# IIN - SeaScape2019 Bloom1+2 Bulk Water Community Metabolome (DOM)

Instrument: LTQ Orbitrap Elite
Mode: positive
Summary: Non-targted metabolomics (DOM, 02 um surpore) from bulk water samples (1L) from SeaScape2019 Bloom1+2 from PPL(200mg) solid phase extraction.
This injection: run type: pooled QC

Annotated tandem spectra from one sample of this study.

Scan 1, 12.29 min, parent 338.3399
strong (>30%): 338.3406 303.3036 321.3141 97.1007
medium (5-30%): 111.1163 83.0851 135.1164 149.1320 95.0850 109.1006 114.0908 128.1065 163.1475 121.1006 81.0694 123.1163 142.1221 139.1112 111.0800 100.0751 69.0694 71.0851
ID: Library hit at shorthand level: FA 22:1 amide | C22H43NO | [M+H]+.
Assigned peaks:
69.0694 C5H9+
71.0851 C5H11+
81.0694 C6H9+
83.0851 C6H11+
95.0850 C7H11+
97.1007 C7H13+
100.0751 C5H10NO+
109.1006 C8H13+
111.0800 C7H11O+
111.1163 C8H15+
114.0908 C6H12NO+
121.1006 C9H13+
123.1163 C9H15+
128.1065 C7H14NO+
135.1164 C10H15+
139.1112 C9H15O+
142.1221 C8H16NO+
149.1320 C11H17+
163.1475 C12H19+
303.3036 C22H39+
321.3141 C22H41O+
338.3406 C22H44NO+ precursor

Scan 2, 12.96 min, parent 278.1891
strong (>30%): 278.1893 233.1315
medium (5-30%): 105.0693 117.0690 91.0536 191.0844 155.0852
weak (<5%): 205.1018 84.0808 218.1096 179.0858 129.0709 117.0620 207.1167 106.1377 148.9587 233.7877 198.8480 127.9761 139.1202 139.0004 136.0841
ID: The ion is C20H24N+. Likely class: Dibenzocycloheptenes.
Assigned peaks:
84.0808 C5H10N+
91.0536 C7H7+
105.0693 C8H9+
117.0690 C9H9+
155.0852 C12H11+
191.0844 C15H11+
233.1315 C18H17+
278.1893 C20H24N+ precursor

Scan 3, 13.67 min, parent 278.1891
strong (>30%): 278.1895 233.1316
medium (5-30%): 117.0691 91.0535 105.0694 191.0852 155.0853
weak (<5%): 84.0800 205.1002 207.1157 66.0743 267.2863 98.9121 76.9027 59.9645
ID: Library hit: Amitriptyline; C20H23N; [M+H]+; CN(C)CCC=C1c2ccccc2CCc2ccccc21.
Assigned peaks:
84.0800 C5H10N+
91.0535 C7H7+ benzyl/tropylium
105.0694 C8H9+
117.0691 C9H9+
155.0853 C12H11+
191.0852 C15H11+
205.1002 C16H13+ from *C=C1c2ccccc2CCc2ccccc21
233.1316 C18H17+
278.1895 C20H24N+ precursor

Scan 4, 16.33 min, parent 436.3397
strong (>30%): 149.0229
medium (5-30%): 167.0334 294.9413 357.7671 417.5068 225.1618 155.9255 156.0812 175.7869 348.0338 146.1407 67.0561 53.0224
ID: The ion is C26H46NO4+.
Possible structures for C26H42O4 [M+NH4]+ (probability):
Dinonyl phthalate, CCCCCCCCCOC(=O)c1ccccc1C(=O)OCCCCCCCCC (13%)
Octyl decyl phthalate, CCCCCCCCCCOC(=O)c1ccccc1C(=O)OCCCCCCCC (6%)
2-octadecoxycarbonylbenzoic acid, CCCCCCCCCCCCCCCCCCOC(=O)c1ccccc1C(=O)O (4%)
bis(2-ethylheptyl) benzene-1,2-dicarboxylate, CCCCCC(CC)COC(=O)c1ccccc1C(=O)OCC(CC)CCCCC (4%)
other (73%)
Assigned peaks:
149.0229 C8H5O3+
156.0812 C11H10N+
167.0334 C8H7O4+
